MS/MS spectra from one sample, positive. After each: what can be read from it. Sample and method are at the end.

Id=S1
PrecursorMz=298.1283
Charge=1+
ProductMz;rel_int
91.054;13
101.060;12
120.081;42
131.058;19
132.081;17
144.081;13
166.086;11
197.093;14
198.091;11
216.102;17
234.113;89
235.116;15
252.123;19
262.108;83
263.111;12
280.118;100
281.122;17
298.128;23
C14H20NO6+; most likely C14H19NO6 as [M+H]+. No structure assigned. Likely class: Carboxylic acids and derivatives. (p = 0.95). Retention 0.5 min.
Ranked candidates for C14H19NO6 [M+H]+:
O=C(O)C(Cc1ccccc1)NCC1(O)OCC(O)C1O, p=24%
O=C(O)C(Cc1ccccc1)NCC(=O)C(O)C(O)CO, p=19%
other, p=57%
Peaks:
298.128 = precursor
280.118 = C14H18NO5+
262.108 = C14H16NO4+
252.123 = C13H18NO4+
234.113 = C13H16NO3+
216.102 = C13H14NO2+
198.091 = C13H12NO+
166.086 = C9H12NO2+
144.081 = C10H10N+
132.081 = C9H10N+
120.081 = C8H10N+
101.060 = C5H9O2+
91.054 = C7H7+

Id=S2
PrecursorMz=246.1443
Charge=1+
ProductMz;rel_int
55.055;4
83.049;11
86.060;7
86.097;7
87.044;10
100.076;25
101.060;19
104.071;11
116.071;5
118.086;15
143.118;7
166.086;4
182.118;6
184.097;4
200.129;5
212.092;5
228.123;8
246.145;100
C10H20N3O4+; most likely C10H19N3O4 as [M+H]+. No structure assigned. (p = 0.91). Retention 0.6 min.
Peaks:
246.145 = precursor
184.097 = C9H14NO3+
166.086 = C9H12NO2+
143.118 = C7H15N2O+
118.086 = C5H12NO2+
116.071 = C5H10NO2+
104.071 = C4H10NO2+
101.060 = C5H9O2+
100.076 = C5H10NO+
87.044 = C4H7O2+
86.097 = C5H12N+
86.060 = C4H8NO+
83.049 = C5H7O+
55.055 = C4H7+

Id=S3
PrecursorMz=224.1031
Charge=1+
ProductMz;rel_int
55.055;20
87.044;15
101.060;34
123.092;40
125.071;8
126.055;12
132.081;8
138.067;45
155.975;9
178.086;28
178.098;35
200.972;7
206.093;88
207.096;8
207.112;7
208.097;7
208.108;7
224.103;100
The ion is C10H14N3O3+. (p = 0.98). Retention 0.6 min.
Peaks:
224.103 = precursor
206.093 = C10H12N3O2+
178.098 = C9H12N3O+
138.067 = C6H8N3O+
132.081 = C9H10N+
126.055 = C6H8NO2+
125.071 = C6H9N2O+
123.092 = C7H11N2+
101.060 = C5H9O2+
87.044 = C4H7O2+
55.055 = C4H7+

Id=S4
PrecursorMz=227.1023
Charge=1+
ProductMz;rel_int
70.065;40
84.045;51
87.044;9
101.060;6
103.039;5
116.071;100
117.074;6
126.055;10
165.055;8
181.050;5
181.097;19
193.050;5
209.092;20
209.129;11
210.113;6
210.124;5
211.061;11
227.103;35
C10H15N2O4+; most likely C10H14N2O4 as [M+H]+. No structure assigned. Likely class: Carboxylic acids and derivatives. (p = 0.95). Retention 0.6 min.
Peaks:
227.103 = precursor
209.092 = C10H13N2O3+
181.097 = C9H13N2O2+
181.050 = C9H9O4+
165.055 = C9H9O3+
126.055 = C6H8NO2+
116.071 = C5H10NO2+
103.039 = C4H7O3+
101.060 = C5H9O2+
87.044 = C4H7O2+
84.045 = C4H6NO+
70.065 = C4H8N+

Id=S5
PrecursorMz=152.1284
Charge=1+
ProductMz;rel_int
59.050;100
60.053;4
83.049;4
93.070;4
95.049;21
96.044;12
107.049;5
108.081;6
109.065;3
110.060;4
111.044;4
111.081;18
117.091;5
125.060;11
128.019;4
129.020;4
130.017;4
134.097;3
C6H18NO3+; most likely C6H14O3 as [M+NH4]+. No structure assigned. Likely class: Organooxygen compounds. (p = 0.93). Retention 0.6 min.
Ranked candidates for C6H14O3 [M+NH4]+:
poly(propylene glycol) macromolecule, CC(O)COC(C)CO, p=11%
1,1'-oxydi-2-propanol, CC(O)COCC(C)O, p=7%
other, p=82%
Peaks:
117.091 = C6H13O2+
59.050 = C3H7O+

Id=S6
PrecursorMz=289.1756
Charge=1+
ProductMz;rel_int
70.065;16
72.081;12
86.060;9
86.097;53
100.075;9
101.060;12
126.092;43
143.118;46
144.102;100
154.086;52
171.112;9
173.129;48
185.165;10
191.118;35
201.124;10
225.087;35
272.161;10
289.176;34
C13H25N2O5+; most likely C13H24N2O5 as [M+H]+. No structure assigned. Likely class: Carboxylic acids and derivatives. (p = 0.92). Retention 0.6 min.
Peaks:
289.176 = precursor
201.124 = C9H17N2O3+
191.118 = C11H15N2O+
185.165 = C10H21N2O+
173.129 = C8H17N2O2+
171.112 = C8H15N2O2+
154.086 = C8H12NO2+
144.102 = C7H14NO2+
143.118 = C7H15N2O+
126.092 = C7H12NO+
101.060 = C5H9O2+
100.075 = C5H10NO+
86.097 = C5H12N+
86.060 = C4H8NO+
72.081 = C4H10N+
70.065 = C4H8N+

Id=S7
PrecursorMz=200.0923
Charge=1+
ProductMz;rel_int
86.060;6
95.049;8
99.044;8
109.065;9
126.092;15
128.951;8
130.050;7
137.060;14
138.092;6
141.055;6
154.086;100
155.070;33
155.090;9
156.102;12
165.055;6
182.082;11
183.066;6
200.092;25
The ion is C9H14NO4+. (p = 0.99). Retention 0.6 min.
Peaks:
200.092 = precursor
183.066 = C9H11O4+
182.082 = C9H12NO3+
165.055 = C9H9O3+
156.102 = C8H14NO2+
155.070 = C8H11O3+
154.086 = C8H12NO2+
141.055 = C7H9O3+
138.092 = C8H12NO+
137.060 = C8H9O2+
130.050 = C5H8NO3+
126.092 = C7H12NO+
109.065 = C7H9O+
99.044 = C5H7O2+
95.049 = C6H7O+
86.060 = C4H8NO+

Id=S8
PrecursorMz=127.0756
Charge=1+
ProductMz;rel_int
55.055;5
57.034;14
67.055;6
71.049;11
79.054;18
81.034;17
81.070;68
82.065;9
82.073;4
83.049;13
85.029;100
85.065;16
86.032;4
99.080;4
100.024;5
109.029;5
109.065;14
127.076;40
The ion is C7H11O2+. (p = 1.00). Retention 0.6 min.
Peaks:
127.076 = precursor
109.065 = C7H9O+
85.065 = C5H9O+
85.029 = C4H5O2+
83.049 = C5H7O+
81.070 = C6H9+
81.034 = C5H5O+
79.054 = C6H7+
71.049 = C4H7O+
67.055 = C5H7+
57.034 = C3H5O+
55.055 = C4H7+

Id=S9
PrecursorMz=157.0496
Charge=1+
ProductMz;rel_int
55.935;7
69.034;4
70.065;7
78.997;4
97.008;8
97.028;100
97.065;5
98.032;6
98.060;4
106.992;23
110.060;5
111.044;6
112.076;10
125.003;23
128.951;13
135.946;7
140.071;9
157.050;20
C7H9O4+; most likely C7H8O4 as [M+H]+. No structure assigned. (p = 0.91). Retention 0.6 min.
Peaks:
157.050 = precursor
111.044 = C6H7O2+
97.028 = C5H5O2+

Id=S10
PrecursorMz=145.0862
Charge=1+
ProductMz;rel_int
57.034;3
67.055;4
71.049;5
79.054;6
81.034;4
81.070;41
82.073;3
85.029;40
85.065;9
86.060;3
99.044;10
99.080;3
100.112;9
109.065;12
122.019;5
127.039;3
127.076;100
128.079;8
C7H13O3+; most likely C7H12O3 as [M+H]+. No structure assigned. (p = 0.96). Retention 0.6 min.
Ranked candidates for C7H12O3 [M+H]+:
3-(oxolan-2-yl)propanoic acid, O=C(O)CCC1CCCO1, p=6%
5-(2-hydroxypropyl)oxolan-2-one, CC(O)CC1CCC(=O)O1, p=4%
other, p=90%
Peaks:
127.076 = C7H11O2+
109.065 = C7H9O+
99.044 = C5H7O2+
85.065 = C5H9O+
85.029 = C4H5O2+
81.070 = C6H9+
81.034 = C5H5O+
79.054 = C6H7+
71.049 = C4H7O+

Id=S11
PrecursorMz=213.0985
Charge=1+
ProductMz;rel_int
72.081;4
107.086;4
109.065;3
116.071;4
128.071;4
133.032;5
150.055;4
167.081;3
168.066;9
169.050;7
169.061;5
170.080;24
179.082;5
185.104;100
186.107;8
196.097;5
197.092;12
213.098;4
C8H13N4O3+; most likely C8H12N4O3 as [M+H]+. No structure assigned. (p = 0.91). Retention 0.7 min.
Ranked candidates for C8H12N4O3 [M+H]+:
CN(C=O)c1c(N)n(C)c(=O)n(C)c1=O, p=48%
other, p=52%
Peaks:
213.098 = precursor
185.104 = C7H13N4O2+
170.080 = C6H10N4O2+•
169.061 = C7H9N2O3+

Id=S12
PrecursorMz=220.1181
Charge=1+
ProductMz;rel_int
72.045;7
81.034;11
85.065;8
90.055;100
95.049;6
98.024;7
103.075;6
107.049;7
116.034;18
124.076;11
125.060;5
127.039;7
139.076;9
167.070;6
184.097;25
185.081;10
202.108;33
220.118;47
The ion is C9H18NO5+. (p = 1.00). Retention 0.7 min.
Peaks:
220.118 = precursor
202.108 = C9H16NO4+
185.081 = C9H13O4+
184.097 = C9H14NO3+
167.070 = C9H11O3+
139.076 = C8H11O2+
127.039 = C6H7O3+
125.060 = C7H9O2+
124.076 = C7H10NO+
116.034 = C4H6NO3+
107.049 = C7H7O+
103.075 = C5H11O2+
98.024 = C4H4NO2+
95.049 = C6H7O+
90.055 = C3H8NO2+
85.065 = C5H9O+
81.034 = C5H5O+
72.045 = C3H6NO+

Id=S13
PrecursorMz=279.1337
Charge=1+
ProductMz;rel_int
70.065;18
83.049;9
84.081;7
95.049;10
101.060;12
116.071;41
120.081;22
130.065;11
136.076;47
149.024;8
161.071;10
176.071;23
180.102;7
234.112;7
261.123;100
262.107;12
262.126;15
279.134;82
C14H19N2O4+; most likely C14H18N2O4 as [M+H]+. No structure assigned. Likely class: Carboxylic acids and derivatives. (p = 0.96). Retention 0.7 min.
Ranked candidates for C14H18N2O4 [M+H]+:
tyrosyl-proline, NC(Cc1ccc(O)cc1)C(=O)N1CCCC1C(=O)O, p=30%
other, p=70%
Peaks:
279.134 = precursor
262.107 = C14H16NO4+
261.123 = C14H17N2O3+
234.112 = C13H16NO3+
180.102 = C10H14NO2+
176.071 = C10H10NO2+
161.071 = C9H9N2O+
149.024 = C8H5O3+
136.076 = C8H10NO+
130.065 = C9H8N+
120.081 = C8H10N+
116.071 = C5H10NO2+
101.060 = C5H9O2+
95.049 = C6H7O+
84.081 = C5H10N+
83.049 = C5H7O+
70.065 = C4H8N+

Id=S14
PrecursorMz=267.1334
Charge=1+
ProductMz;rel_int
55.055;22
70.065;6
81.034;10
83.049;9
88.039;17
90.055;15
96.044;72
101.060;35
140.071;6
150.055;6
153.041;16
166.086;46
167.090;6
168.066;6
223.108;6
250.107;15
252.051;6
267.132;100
Not annotated. Retention 0.7 min.

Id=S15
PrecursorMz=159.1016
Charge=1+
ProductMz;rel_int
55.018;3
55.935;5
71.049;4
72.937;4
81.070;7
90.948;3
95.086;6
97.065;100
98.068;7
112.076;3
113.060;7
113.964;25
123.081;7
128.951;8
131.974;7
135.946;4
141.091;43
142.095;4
C8H15O3+; most likely C8H14O3 as [M+H]+. No structure assigned. (p = 0.94). Retention 0.7 min.
Peaks:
141.091 = C8H13O2+
123.081 = C8H11O+
113.060 = C6H9O2+
97.065 = C6H9O+
95.086 = C7H11+
81.070 = C6H9+
71.049 = C4H7O+

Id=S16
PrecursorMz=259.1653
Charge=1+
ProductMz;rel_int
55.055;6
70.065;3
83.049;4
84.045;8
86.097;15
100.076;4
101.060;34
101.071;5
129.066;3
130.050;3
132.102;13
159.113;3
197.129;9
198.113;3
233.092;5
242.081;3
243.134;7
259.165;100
The ion is C12H23N2O4+. (p = 0.93). Retention 0.7 min.
Peaks:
259.165 = precursor
243.134 = C11H19N2O4+
198.113 = C10H16NO3+
197.129 = C10H17N2O2+
159.113 = C7H15N2O2+
132.102 = C6H14NO2+
130.050 = C5H8NO3+
129.066 = C5H9N2O2+
101.071 = C4H9N2O+
101.060 = C5H9O2+
100.076 = C5H10NO+
86.097 = C5H12N+
84.045 = C4H6NO+
83.049 = C5H7O+
70.065 = C4H8N+
55.055 = C4H7+

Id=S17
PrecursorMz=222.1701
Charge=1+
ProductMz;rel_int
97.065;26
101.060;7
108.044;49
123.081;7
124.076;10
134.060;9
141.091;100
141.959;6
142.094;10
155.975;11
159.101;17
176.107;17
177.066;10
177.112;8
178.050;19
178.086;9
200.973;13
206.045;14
C10H24NO4+; most likely C10H20O4 as [M+NH4]+. No structure assigned. (p = 0.95). Retention 0.7 min.
Peaks:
159.101 = C8H15O3+
141.091 = C8H13O2+
123.081 = C8H11O+
101.060 = C5H9O2+
97.065 = C6H9O+

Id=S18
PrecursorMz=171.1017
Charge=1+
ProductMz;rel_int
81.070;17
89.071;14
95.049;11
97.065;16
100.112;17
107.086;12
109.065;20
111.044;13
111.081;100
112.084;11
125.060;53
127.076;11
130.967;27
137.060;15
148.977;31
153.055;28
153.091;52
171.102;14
The ion is C9H15O3+. (p = 1.00). Retention 0.7 min.
Peaks:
171.102 = precursor
153.091 = C9H13O2+
137.060 = C8H9O2+
127.076 = C7H11O2+
125.060 = C7H9O2+
111.081 = C7H11O+
111.044 = C6H7O2+
109.065 = C7H9O+
107.086 = C8H11+
97.065 = C6H9O+
95.049 = C6H7O+
81.070 = C6H9+

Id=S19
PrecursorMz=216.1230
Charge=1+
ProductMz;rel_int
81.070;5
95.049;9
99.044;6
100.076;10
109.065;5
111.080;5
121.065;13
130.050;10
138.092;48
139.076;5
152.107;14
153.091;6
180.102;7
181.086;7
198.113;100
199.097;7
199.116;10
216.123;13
C10H18NO4+; most likely C10H17NO4 as [M+H]+. No structure assigned. (p = 0.91). Retention 0.7 min.
Peaks:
216.123 = precursor
199.097 = C10H15O4+
198.113 = C10H16NO3+
181.086 = C10H13O3+
180.102 = C10H14NO2+
153.091 = C9H13O2+
152.107 = C9H14NO+
139.076 = C8H11O2+
138.092 = C8H12NO+
130.050 = C5H8NO3+
121.065 = C8H9O+
111.080 = C7H11O+
109.065 = C7H9O+
100.076 = C5H10NO+
99.044 = C5H7O2+
95.049 = C6H7O+
81.070 = C6H9+

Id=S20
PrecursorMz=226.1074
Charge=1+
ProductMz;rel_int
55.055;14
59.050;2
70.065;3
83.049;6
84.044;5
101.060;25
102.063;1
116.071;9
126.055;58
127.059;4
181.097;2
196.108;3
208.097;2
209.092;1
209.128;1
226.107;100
C11H16NO4+; most likely C11H15NO4 as [M+H]+. No structure assigned. (p = 0.88). Retention 0.7 min.
Ranked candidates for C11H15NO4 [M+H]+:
5-(3-hydroxy-2-methyl-4-oxo-1-pyridinyl)pentanoic acid, Cc1c(O)c(=O)ccn1CCCCC(=O)O, p=9%
Cc1cc(O)cc(=O)n1CCCCC(=O)O (in silico), p=5%
other, p=86%
Peaks:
226.107 = precursor
126.055 = C6H8NO2+
116.071 = C5H10NO2+
101.060 = C5H9O2+
84.044 = C4H6NO+
83.049 = C5H7O+
70.065 = C4H8N+
55.055 = C4H7+

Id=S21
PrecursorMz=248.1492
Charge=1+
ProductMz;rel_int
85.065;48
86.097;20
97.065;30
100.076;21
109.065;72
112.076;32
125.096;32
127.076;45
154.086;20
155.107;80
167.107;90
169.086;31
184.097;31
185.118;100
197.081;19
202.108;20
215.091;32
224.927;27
The ion is C11H22NO5+. (p = 1.00). Retention 0.7 min.
Peaks:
202.108 = C9H16NO4+
185.118 = C10H17O3+
184.097 = C9H14NO3+
169.086 = C9H13O3+
167.107 = C10H15O2+
155.107 = C9H15O2+
154.086 = C8H12NO2+
127.076 = C7H11O2+
125.096 = C8H13O+
109.065 = C7H9O+
97.065 = C6H9O+
85.065 = C5H9O+

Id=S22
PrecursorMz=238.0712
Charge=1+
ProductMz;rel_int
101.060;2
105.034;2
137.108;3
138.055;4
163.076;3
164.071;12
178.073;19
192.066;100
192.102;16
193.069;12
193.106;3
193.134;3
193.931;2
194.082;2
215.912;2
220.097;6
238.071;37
C11H12NO5+; most likely C11H11NO5 as [M+H]+. No structure assigned. (p = 0.94). Retention 0.7 min.
Peaks:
238.071 = precursor
192.066 = C10H10NO3+
164.071 = C9H10NO2+

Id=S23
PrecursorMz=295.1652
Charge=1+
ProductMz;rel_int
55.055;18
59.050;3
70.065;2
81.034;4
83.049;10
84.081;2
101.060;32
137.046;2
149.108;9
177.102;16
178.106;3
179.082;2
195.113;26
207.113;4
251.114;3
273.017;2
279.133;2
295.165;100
The ion is C15H23N2O4+. (p = 0.95). Retention 0.8 min.
Peaks:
295.165 = precursor
207.113 = C11H15N2O2+
195.113 = C10H15N2O2+
179.082 = C9H11N2O2+
177.102 = C10H13N2O+
149.108 = C9H13N2+
101.060 = C5H9O2+
84.081 = C5H10N+
83.049 = C5H7O+
81.034 = C5H5O+
70.065 = C4H8N+
59.050 = C3H7O+
55.055 = C4H7+

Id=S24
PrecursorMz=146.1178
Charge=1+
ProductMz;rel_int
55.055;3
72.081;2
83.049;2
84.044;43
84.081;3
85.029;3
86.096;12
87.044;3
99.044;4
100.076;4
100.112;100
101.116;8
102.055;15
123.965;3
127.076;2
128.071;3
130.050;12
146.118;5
The ion is C7H16NO2+. Likely class: Carboxylic acids and derivatives. (p = 1.00). Retention 0.8 min.
Peaks:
146.118 = precursor
102.055 = C4H8NO2+
100.112 = C6H14N+
86.096 = C5H12N+
84.044 = C4H6NO+

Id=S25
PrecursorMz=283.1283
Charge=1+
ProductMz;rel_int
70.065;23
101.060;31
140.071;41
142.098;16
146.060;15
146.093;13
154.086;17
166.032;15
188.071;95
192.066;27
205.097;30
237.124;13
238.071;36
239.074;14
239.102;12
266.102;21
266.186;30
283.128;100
Tentative composition C13H19N2O5+. (p = 0.63). Retention 0.8 min.
Peaks:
283.128 = precursor
266.102 = C13H16NO5+
239.102 = C11H15N2O4+
238.071 = C11H12NO5+
237.124 = C12H17N2O3+
205.097 = C11H13N2O2+
192.066 = C10H10NO3+
188.071 = C11H10NO2+
154.086 = C8H12NO2+
146.060 = C9H8NO+
140.071 = C7H10NO2+
101.060 = C5H9O2+
70.065 = C4H8N+

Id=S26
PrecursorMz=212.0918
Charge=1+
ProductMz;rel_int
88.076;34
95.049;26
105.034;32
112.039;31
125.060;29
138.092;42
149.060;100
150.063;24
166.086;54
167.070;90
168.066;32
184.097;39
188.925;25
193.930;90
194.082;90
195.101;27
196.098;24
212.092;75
The ion is C10H14NO4+. (p = 1.00). Retention 0.9 min.
Peaks:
212.092 = precursor
194.082 = C10H12NO3+
184.097 = C9H14NO3+
168.066 = C8H10NO3+
167.070 = C9H11O3+
166.086 = C9H12NO2+
149.060 = C9H9O2+
138.092 = C8H12NO+
125.060 = C7H9O2+
112.039 = C5H6NO2+
105.034 = C7H5O+
95.049 = C6H7O+
88.076 = C4H10NO+

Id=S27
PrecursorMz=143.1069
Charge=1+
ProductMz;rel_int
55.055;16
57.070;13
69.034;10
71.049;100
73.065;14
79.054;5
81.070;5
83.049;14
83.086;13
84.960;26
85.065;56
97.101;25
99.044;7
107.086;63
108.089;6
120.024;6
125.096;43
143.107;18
The ion is C8H15O2+. (p = 1.00). Retention 0.9 min.
Peaks:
143.107 = precursor
125.096 = C8H13O+
107.086 = C8H11+
99.044 = C5H7O2+
97.101 = C7H13+
85.065 = C5H9O+
83.086 = C6H11+
83.049 = C5H7O+
81.070 = C6H9+
79.054 = C6H7+
73.065 = C4H9O+
71.049 = C4H7O+
69.034 = C4H5O+
57.070 = C4H9+
55.055 = C4H7+

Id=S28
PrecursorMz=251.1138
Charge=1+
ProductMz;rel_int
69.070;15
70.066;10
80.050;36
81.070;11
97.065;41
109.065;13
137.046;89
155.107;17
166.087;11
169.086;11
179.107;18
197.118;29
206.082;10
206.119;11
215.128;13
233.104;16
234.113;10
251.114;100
C11H15N4O3+; most likely C11H14N4O3 as [M+H]+. No structure assigned. (p = 0.91). Retention 0.9 min.
Peaks:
251.114 = precursor
233.104 = C11H13N4O2+
169.086 = C9H13O3+
166.087 = C9H12NO2+
155.107 = C9H15O2+
137.046 = C5H5N4O+
109.065 = C7H9O+
97.065 = C6H9O+
81.070 = C6H9+
80.050 = C5H6N+
70.066 = C4H8N+
69.070 = C5H9+

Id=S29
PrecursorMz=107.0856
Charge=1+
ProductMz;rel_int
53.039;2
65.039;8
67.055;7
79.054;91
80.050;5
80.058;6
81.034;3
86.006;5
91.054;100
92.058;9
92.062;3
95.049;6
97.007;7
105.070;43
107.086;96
The ion is C8H11+. (p = 1.00). Retention 0.9 min.
Ranked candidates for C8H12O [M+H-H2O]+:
2,5-dimethylcyclohexa-2,4-dien-1-ol, CC1=CC=C(C)C(O)C1, p=7%
1,5-dimethylcyclohexa-2,4-dien-1-ol, CC1=CC=CC(C)(O)C1, p=6%
1,4-dimethylcyclohexa-2,4-dien-1-ol, CC1=CCC(C)(O)C=C1, p=5%
other, p=82%
Peaks:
107.086 = precursor
91.054 = C7H7+
79.054 = C6H7+
67.055 = C5H7+
65.039 = C5H5+
